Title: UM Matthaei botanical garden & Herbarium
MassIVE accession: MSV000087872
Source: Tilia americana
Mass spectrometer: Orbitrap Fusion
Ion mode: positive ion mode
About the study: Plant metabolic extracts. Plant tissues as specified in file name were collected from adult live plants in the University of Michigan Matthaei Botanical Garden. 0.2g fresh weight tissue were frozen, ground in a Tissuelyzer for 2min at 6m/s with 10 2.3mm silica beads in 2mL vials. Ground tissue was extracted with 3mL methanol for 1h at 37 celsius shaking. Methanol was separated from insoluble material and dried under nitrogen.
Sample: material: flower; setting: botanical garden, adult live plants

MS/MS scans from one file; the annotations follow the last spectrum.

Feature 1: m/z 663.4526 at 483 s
strong (>30%): 495.2650 [C30H40O4P+] 551.3276 [C34H48O4P+] 607.3900 [C38H56O4P+]
medium (5-30%): 439.2027 [C26H32O4P+] 663.4553 [precursor]
weak (<5%): 57.0706 383.1409 [C22H24O4P+]
Feature 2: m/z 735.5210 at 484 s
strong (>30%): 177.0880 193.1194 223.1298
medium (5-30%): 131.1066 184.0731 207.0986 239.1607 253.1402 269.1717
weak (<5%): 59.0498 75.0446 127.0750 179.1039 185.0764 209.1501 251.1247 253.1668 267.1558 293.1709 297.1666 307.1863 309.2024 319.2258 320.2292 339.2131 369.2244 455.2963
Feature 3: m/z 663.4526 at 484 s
strong (>30%): 495.2650 [C30H40O4P+] 551.3276 [C34H48O4P+] 607.3901 [C38H56O4P+]
medium (5-30%): 439.2028 [C26H32O4P+] 663.4552 [precursor]
weak (<5%): 57.0706 383.1400 [C22H24O4P+]
Feature 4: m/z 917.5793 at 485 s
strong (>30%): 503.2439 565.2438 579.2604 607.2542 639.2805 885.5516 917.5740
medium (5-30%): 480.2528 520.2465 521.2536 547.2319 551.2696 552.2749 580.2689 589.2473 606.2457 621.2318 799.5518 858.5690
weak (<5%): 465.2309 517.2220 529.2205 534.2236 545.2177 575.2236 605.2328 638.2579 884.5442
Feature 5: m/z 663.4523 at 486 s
strong (>30%): 495.2650 [C30H40O4P+] 551.3273 [C34H48O4P+] 607.3900 [C38H56O4P+]
medium (5-30%): 439.2023 [C26H32O4P+] 663.4544 [precursor]
weak (<5%): 57.0706 383.1396 [C22H24O4P+]
Feature 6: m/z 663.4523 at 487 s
strong (>30%): 495.2650 [C30H40O4P+] 551.3275 [C34H48O4P+] 607.3901 [C38H56O4P+]
medium (5-30%): 439.2024 [C26H32O4P+] 663.4525 [precursor]
weak (<5%): 57.0706 383.1407 [C22H24O4P+]
Feature 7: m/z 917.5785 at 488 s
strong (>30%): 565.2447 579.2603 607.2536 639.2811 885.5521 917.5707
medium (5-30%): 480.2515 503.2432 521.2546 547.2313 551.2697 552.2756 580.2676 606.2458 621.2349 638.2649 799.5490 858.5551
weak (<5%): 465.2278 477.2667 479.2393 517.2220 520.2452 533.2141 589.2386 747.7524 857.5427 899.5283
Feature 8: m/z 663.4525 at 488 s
strong (>30%): 495.2650 [C30H40O4P+] 551.3276 [C34H48O4P+] 607.3904 [C38H56O4P+]
medium (5-30%): 439.2025 [C26H32O4P+] 663.4521 [precursor]
weak (<5%): 57.0706 383.1395 [C22H24O4P+]
Feature 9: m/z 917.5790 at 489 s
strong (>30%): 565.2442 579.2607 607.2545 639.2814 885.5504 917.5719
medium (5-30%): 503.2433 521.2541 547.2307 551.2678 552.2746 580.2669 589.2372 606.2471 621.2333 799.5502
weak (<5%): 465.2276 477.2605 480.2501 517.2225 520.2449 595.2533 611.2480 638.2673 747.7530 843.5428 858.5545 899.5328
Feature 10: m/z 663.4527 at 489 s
strong (>30%): 495.2650 [C30H40O4P+] 551.3276 [C34H48O4P+] 607.3901 [C38H56O4P+]
medium (5-30%): 439.2023 [C26H32O4P+] 663.4515 [precursor]
weak (<5%): 57.0706 383.1391 [C22H24O4P+]
Feature 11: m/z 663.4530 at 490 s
strong (>30%): 495.2649 [C30H40O4P+] 551.3276 [C34H48O4P+] 607.3901 [C38H56O4P+]
medium (5-30%): 439.2025 [C26H32O4P+] 663.4530 [precursor]
weak (<5%): 57.0707 383.1390 [C22H24O4P+]
Feature 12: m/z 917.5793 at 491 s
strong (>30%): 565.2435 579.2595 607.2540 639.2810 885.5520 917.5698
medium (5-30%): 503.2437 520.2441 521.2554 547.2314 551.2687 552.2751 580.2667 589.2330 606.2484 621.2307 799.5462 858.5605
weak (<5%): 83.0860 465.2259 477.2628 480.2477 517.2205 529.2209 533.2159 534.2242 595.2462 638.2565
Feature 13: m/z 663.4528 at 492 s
strong (>30%): 495.2650 [C30H40O4P+] 551.3275 [C34H48O4P+] 607.3902 [C38H56O4P+]
medium (5-30%): 439.2025 [C26H32O4P+] 663.4526 [precursor]
weak (<5%): 57.0707 383.1402 [C22H24O4P+] 463.3537
Feature 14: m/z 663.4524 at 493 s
strong (>30%): 495.2651 [C30H40O4P+] 551.3276 [C34H48O4P+] 607.3904 [C38H56O4P+]
medium (5-30%): 439.2023 [C26H32O4P+] 663.4531 [precursor]
weak (<5%): 57.0706 383.1394 [C22H24O4P+] 463.3532
Feature 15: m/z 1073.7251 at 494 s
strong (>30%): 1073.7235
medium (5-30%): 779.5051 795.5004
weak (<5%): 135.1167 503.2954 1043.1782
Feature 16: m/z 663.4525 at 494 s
strong (>30%): 495.2649 [C30H40O4P+] 551.3273 [C34H48O4P+] 607.3900 [C38H56O4P+]
medium (5-30%): 439.2023 [C26H32O4P+] 663.4545 [precursor]
weak (<5%): 57.0706 383.1390
Feature 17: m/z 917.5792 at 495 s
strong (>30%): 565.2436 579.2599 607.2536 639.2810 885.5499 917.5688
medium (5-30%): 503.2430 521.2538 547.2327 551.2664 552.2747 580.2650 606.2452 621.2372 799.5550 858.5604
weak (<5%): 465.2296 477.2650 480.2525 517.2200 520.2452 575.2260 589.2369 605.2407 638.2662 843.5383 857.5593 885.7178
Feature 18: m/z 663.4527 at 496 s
strong (>30%): 495.2649 [C30H40O4P+] 551.3274 [C34H48O4P+] 607.3901 [C38H56O4P+]
medium (5-30%): 439.2025 [C26H32O4P+] 663.4543 [precursor]
weak (<5%): 57.0706 383.1397 [C22H24O4P+] 463.3530
Feature 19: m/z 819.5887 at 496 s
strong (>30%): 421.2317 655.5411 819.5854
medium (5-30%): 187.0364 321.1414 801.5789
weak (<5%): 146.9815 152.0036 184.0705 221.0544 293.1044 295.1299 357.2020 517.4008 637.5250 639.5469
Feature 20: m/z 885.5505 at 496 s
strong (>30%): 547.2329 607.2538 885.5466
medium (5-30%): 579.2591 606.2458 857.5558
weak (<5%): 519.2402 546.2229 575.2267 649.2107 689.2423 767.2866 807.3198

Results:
1 (663.4526): Putatively Tris(2,4-di-tert-butylphenyl)phosphate (C42H63O4P, [M+H]+): CC(C)(C)c1ccc(OP(=O)(Oc2ccc(C(C)(C)C)cc2C(C)(C)C)Oc2ccc(C(C)(C)C)cc2C(C)(C)C)c(C(C)(C)C)c1. Compound class: Organic phosphoric acids and derivatives.
2 (735.5210): Unassigned.
3 (663.4526): [M+H]+ of Tris(2,4-di-tert-butylphenyl)phosphate (C42H63O4P); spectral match. CC(C)(C)c1ccc(OP(=O)(Oc2ccc(C(C)(C)C)cc2C(C)(C)C)Oc2ccc(C(C)(C)C)cc2C(C)(C)C)c(C(C)(C)C)c1. (Organic phosphoric acids and derivatives)
4 (917.5793): No annotation.
5 (663.4523): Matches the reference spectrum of Tris(2,4-di-tert-butylphenyl)phosphate. Formula C42H63O4P, ion [M+H]+, structure CC(C)(C)c1ccc(OP(=O)(Oc2ccc(C(C)(C)C)cc2C(C)(C)C)Oc2ccc(C(C)(C)C)cc2C(C)(C)C)c(C(C)(C)C)c1. Belongs to Organic acids and derivatives / Organic phosphoric acids and derivatives.
6 (663.4523): Level 2: Tris(2,4-di-tert-butylphenyl)phosphate | C42H63O4P | [M+H]+ | CC(C)(C)c1ccc(OP(=O)(Oc2ccc(C(C)(C)C)cc2C(C)(C)C)Oc2ccc(C(C)(C)C)cc2C(C)(C)C)c(C(C)(C)C)c1. Class: Organic phosphoric acids and derivatives.
7 (917.5785): Unknown.
8 (663.4525): Putatively Tris(2,4-di-tert-butylphenyl)phosphate (C42H63O4P, [M+H]+): CC(C)(C)c1ccc(OP(=O)(Oc2ccc(C(C)(C)C)cc2C(C)(C)C)Oc2ccc(C(C)(C)C)cc2C(C)(C)C)c(C(C)(C)C)c1. (Organic phosphoric acids and derivatives)
9 (917.5790): Unknown.
10 (663.4527): Level 2: Tris(2,4-di-tert-butylphenyl)phosphate | C42H63O4P | [M+H]+ | CC(C)(C)c1cc(C(C)(C)C)ccc1OP(=O)(Oc1ccc(C(C)(C)C)cc1C(C)(C)C)Oc1ccc(C(C)(C)C)cc1C(C)(C)C. Belongs to Organic acids and derivatives > Organic phosphoric acids and derivatives.
11 (663.4530): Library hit: Tris(2,4-di-tert-butylphenyl)phosphate; C42H63O4P; [M+H]+; c1(OP(=O)(Oc2ccc(C(C)(C)C)cc2C(C)(C)C)Oc2ccc(C(C)(C)C)cc2C(C)(C)C)ccc(C(C)(C)C)cc1C(C)(C)C. (Organic phosphoric acids and derivatives)
12 (917.5793): No confident match or formula.
13 (663.4528): Level 2: Tris(2,4-di-tert-butylphenyl)phosphate | C42H63O4P | [M+H]+ | CC(C)(C)c1ccc(OP(=O)(Oc2ccc(C(C)(C)C)cc2C(C)(C)C)Oc2ccc(C(C)(C)C)cc2C(C)(C)C)c(C(C)(C)C)c1. (Organic acids and derivatives / Organic phosphoric acids and derivatives)
14 (663.4524): Neutral formula C42H63O4P ([M+H]+); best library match Tris(2,4-di-tert-butylphenyl)phosphate, SMILES CC(C)(C)c1ccc(OP(=O)(Oc2ccc(C(C)(C)C)cc2C(C)(C)C)Oc2ccc(C(C)(C)C)cc2C(C)(C)C)c(C(C)(C)C)c1. Class: Organic phosphoric acids and derivatives.
15 (1073.7251): Unassigned.
16 (663.4525): C42H63O4P, seen as [M+H]+. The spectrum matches Tris(2,4-di-tert-butylphenyl)phosphate, CC(C)(C)c1ccc(OP(=O)(Oc2ccc(C(C)(C)C)cc2C(C)(C)C)Oc2ccc(C(C)(C)C)cc2C(C)(C)C)c(C(C)(C)C)c1 (MSI level 2). Class: Organic acids and derivatives > Organic phosphoric acids and derivatives.
17 (917.5792): Unassigned.
18 (663.4527): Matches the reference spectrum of Tris(2,4-di-tert-butylphenyl)phosphate. Formula C42H63O4P, ion [M+H]+, structure c1c(C(C)(C)C)ccc(OP(=O)(Oc2ccc(C(C)(C)C)cc2C(C)(C)C)Oc2ccc(C(C)(C)C)cc2C(C)(C)C)c1C(C)(C)C. Stereochemistry is not determined. (Organic acids and derivatives > Organic phosphoric acids and derivatives)
19 (819.5887): Unassigned.
20 (885.5505): Not annotated.
